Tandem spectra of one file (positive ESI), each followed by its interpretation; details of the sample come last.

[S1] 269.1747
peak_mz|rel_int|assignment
79.0544|148|C6H7+ loss of C9H18O4
81.0700|360|C6H9+ loss of C9H16O4
87.0441|325|C4H7O2+ loss of C11H18O2
91.0542|68|C7H7+ loss of C8H18O4
93.0699|607|C7H9+ loss of C8H16O4
95.0491|41|C6H7O+ loss of C9H18O3
95.0855|301|C7H11+ loss of C8H14O4
99.0440|50|C5H7O2+ loss of C10H18O2
105.0699|89|C8H9+ loss of C7H16O4
107.0855|100|C8H11+ loss of C7H14O4
109.1012|78|C8H13+ loss of C7H12O4
115.0389|677|C5H7O3+ loss of C10H18O
119.0855|75|C9H11+ loss of C6H14O4
121.1011|999|
123.0804|45|
131.0854|57|C10H11+ loss of C5H14O4
133.1009|47|
135.1166|43|C10H15+ loss of C5H10O4
137.1324|50|C10H17+ loss of C5H8O4
139.0752|284|C8H11O2+ loss of C7H14O2
139.1115|88|C9H15O+ loss of C6H10O3
145.1010|75|C11H13+ loss of C4H12O4
147.1165|46|C11H15+ loss of C4H10O4
149.0960|42|C10H13O+ loss of C5H12O3
151.0754|43|C9H11O2+ loss of C6H14O2
153.1272|44|C10H17O+ loss of C5H8O3
159.1168|47|C12H15+ loss of C3H10O4
165.0910|62|C10H13O2+ loss of C5H12O2
173.1324|244|C13H17+ loss of C2H8O4
181.1221|51|C11H17O2+ loss of C4H8O2
187.1481|53|C14H19+ loss of CH6O4
199.1325|43|C11H19O3+ loss of C4H6O
205.1589|54|C14H21O+ loss of CH2O2 + H2O
215.1432|51|C15H19O+ loss of 3 H2O
233.1539|64|C15H21O2+ loss of 2 H2O
251.1635|62|C15H23O3+ loss of H2O
ID: Composition C15H25O4+; not identified further. RT = 9.0 min

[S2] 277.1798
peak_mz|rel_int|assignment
79.0543|30|
81.0699|129|C6H9+ loss of C11H16O3
93.0698|42|C7H9+ loss of C10H16O3
95.0854|70|C7H11+ loss of C10H14O3
105.0698|30|
107.0854|51|C8H11+ loss of C9H14O3
109.0647|75|C7H9O+ loss of C10H16O2
109.1011|40|
111.0439|120|C6H7O2+ loss of C11H18O
119.0854|47|C9H11+ loss of C8H14O3
121.1010|50|
125.0596|36|
131.0854|28|
133.1010|51|
135.0802|32|
135.1166|48|C10H15+ loss of C7H10O3
137.0595|999|C8H9O2+ loss of C9H16O
145.1009|29|
147.1167|64|C11H15+ loss of C6H10O3
148.0756|26|
149.0960|50|C10H13O+ loss of C7H12O2
151.0751|30|
157.1010|35|
159.1167|34|
161.0959|77|C11H13O+ loss of C6H12O2
161.1322|28|
163.1116|35|
165.0908|30|
171.1167|25|
175.1116|63|C12H15O+ loss of C5H10O2
203.1793|58|C15H23+ loss of C2H2O3
213.1634|35|
231.1741|83|C16H23O+ loss of CH2O2
249.1846|40|C16H25O2+ loss of CO
259.1695|31|
277.1798|112|precursor
ID: Composition C17H25O3+; not identified further. RT = 8.9 min

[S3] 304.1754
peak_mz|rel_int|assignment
81.0699|26|
83.0492|999|C5H7O+
87.0440|52|C4H7O2+
93.0697|21|
95.0853|33|
101.0596|455|C5H9O2+
107.0853|24|
109.0649|23|
109.1011|27|
113.0595|31|
119.0855|24|
122.0810|25|
149.0960|29|
169.0858|270|C9H13O3+ loss of C5H13NO3
183.1013|83|C10H15O3+ loss of C4H11NO3
187.0963|140|C9H15O4+ loss of C5H11NO2
189.0907|47|C12H13O2+ loss of C2H13NO4
269.1357|29|
286.1499|26|
286.1859|31|
286.2521|84|
287.1478|101|C14H23O6+ loss of NH3
ID: C14H26NO6+; most likely C14H22O6 as [M+NH4]+. No structure assigned. RT = 9.0 min

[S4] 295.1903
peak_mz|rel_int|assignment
81.0699|102|C6H9+
93.0698|41|C7H9+
95.0854|53|C7H11+
107.0854|46|C8H11+ loss of C9H16O4
109.0647|48|C7H9O+ loss of C10H18O3
109.1011|42|C8H13+ loss of C9H14O4
111.0439|136|C6H7O2+ loss of C11H20O2
119.0854|41|C9H11+ loss of C8H16O4
121.1010|55|
123.0803|25|
123.1166|29|
125.0595|41|C7H9O2+ loss of C10H18O2
133.1011|41|
135.0802|31|
135.1166|58|C10H15+ loss of C7H12O4
137.0595|999|C8H9O2+ loss of C9H18O2
137.1321|24|
145.1010|24|
147.1166|67|C11H15+ loss of C6H12O4
149.0959|51|C10H13O+ loss of C7H14O3
151.0751|30|
157.1012|24|
161.0959|66|C11H13O+ loss of C6H14O3
161.1322|34|
163.1116|41|C11H15O+ loss of C6H12O3
165.0908|32|
175.1116|62|C12H15O+ loss of C5H12O3
179.1065|35|
203.1792|84|C15H23+ loss of C2H4O4
213.1635|44|C16H21+ loss of CH6O4
221.1899|28|
231.1741|140|C16H23O+ loss of CH2O2 + H2O
241.1587|29|
249.1847|122|C16H25O2+ loss of CH2O2
277.1796|386|C17H25O3+ loss of H2O
295.1904|180|precursor
ID: C17H27O4+; most likely C17H26O4 as [M+H]+. No structure assigned. RT = 8.9 min

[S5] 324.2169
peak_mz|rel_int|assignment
81.0700|73|C6H9+
88.0757|300|C4H10NO+
93.0699|74|C7H9+
95.0491|68|C6H7O+
95.0855|100|C7H11+
99.0440|59|C5H7O2+
105.0699|84|C8H9+
107.0855|102|C8H11+
109.0647|89|C7H9O+
109.1010|93|C8H13+
115.1117|138|C7H15O+
117.0910|90|C6H13O2+
119.0854|75|C9H11+
121.1008|74|
125.0231|70|C6H5O3+ loss of C12H25NO
125.0958|64|C8H13O+ loss of C10H17NO3
133.1010|71|
145.1012|78|C11H13+ loss of C7H17NO4
151.0753|70|C9H11O2+ loss of C9H19NO2
153.0909|59|C9H13O2+ loss of C9H17NO2
173.1536|164|C10H21O2+ loss of C8H9NO2
181.0858|150|C10H13O3+ loss of C8H17NO
189.1274|58|C13H17O+ loss of C5H13NO3
191.0702|79|
212.0916|74|C10H14NO4+ loss of C8H16
231.1372|58|C15H19O2+ loss of C3H11NO2
233.0805|104|
243.1748|58|C17H23O+ loss of CH7NO3
260.0736|64|
261.1844|73|C17H25O2+ loss of CH5NO2
268.1542|999|C14H22NO4+ loss of C4H8
271.1691|88|C18H23O2+ loss of 2 H2O + NH3
289.1795|194|C18H25O3+ loss of H2O + NH3
307.1899|124|C18H27O4+ loss of NH3
307.2474|89|
324.2193|426|precursor
ID: Composition C18H30NO4+; not identified further. RT = 9.0 min

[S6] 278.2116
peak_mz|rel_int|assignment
83.0856|32|
91.0542|236|C7H7+ loss of C10H21NO2
97.1011|59|C7H13+ loss of C10H15NO2
105.0698|190|C8H9+ loss of C9H19NO2
109.1011|37|
117.0698|239|C9H9+ loss of C8H19NO2
119.0854|39|
120.0807|192|C8H10N+ loss of C9H18O2
131.0854|134|C10H11+ loss of C7H17NO2
137.0594|21|
145.1011|54|C11H13+ loss of C6H15NO2
148.0389|21|
149.0233|21|
162.0905|44|C10H12NO+ loss of C7H16O
201.1635|42|C15H21+ loss of C2H7NO2
218.1903|999|C15H24N+ loss of C2H4O2
236.2006|23|
260.1680|28|
260.2005|326|C17H26NO+ loss of H2O
278.2117|125|precursor
ID: C17H28NO2+; most likely C17H27NO2 as [M+H]+. No structure assigned. RT = 8.9 min.
Ranked candidates for C17H27NO2 [M+H]+: 12% CCCCCCC(O)C(Cc1ccccc1)NC(C)=O (in silico); 88% something else

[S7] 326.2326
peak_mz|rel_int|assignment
79.0543|93|C6H7+
81.0700|554|C6H9+
83.0492|208|C5H7O+
93.0698|124|C7H9+
95.0491|212|C6H7O+
95.0854|118|C7H11+
97.0647|105|C6H9O+
99.0439|65|C5H7O2+
99.0804|68|C6H11O+
105.0698|96|C8H9+
107.0854|205|C8H11+
109.0647|67|C7H9O+
109.1011|98|C8H13+
111.0803|112|C7H11O+
119.0854|114|C9H11+
121.1010|124|
123.0803|93|
125.0596|318|C7H9O2+
131.0854|113|C10H11+ loss of C8H21NO4
133.1010|126|
135.0803|999|
145.1010|125|C11H13+ loss of C7H19NO4
147.1167|72|C11H15+ loss of C7H17NO4
149.0960|72|C10H13O+ loss of C8H19NO3
157.1012|67|C12H13+ loss of C6H19NO4
159.1167|91|C12H15+ loss of C6H17NO4
163.1116|338|C11H15O+ loss of C7H17NO3
173.1324|178|C13H17+ loss of C5H15NO4
175.1116|302|C12H15O+ loss of C6H17NO3
177.1272|145|C12H17O+ loss of C6H15NO3
181.1221|66|C11H17O2+ loss of C7H15NO2
215.1430|92|C15H19O+ loss of C3H13NO3
219.1379|121|
233.1535|113|C15H21O2+ loss of C3H11NO2
251.1640|144|C15H23O3+ loss of C3H9NO
326.2325|80|precursor
ID: Composition C18H32NO4+; not identified further. RT = 9.0 min

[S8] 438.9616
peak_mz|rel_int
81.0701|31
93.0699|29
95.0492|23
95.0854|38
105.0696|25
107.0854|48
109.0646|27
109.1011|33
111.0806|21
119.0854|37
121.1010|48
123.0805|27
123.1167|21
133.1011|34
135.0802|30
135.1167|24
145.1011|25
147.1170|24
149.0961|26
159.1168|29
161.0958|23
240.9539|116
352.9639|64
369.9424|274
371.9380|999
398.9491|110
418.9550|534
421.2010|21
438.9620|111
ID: Not annotated. RT = 8.9 min

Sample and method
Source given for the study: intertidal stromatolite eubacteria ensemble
Acquired on: Q Exactive
Study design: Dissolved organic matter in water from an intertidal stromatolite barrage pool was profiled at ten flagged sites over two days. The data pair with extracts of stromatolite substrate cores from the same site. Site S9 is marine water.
Extract: methanol (100%)
Setting: stromatolite barrage pool
Site: S6
Method: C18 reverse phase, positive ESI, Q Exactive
Material: pool water (dissolved organic matter)
Study: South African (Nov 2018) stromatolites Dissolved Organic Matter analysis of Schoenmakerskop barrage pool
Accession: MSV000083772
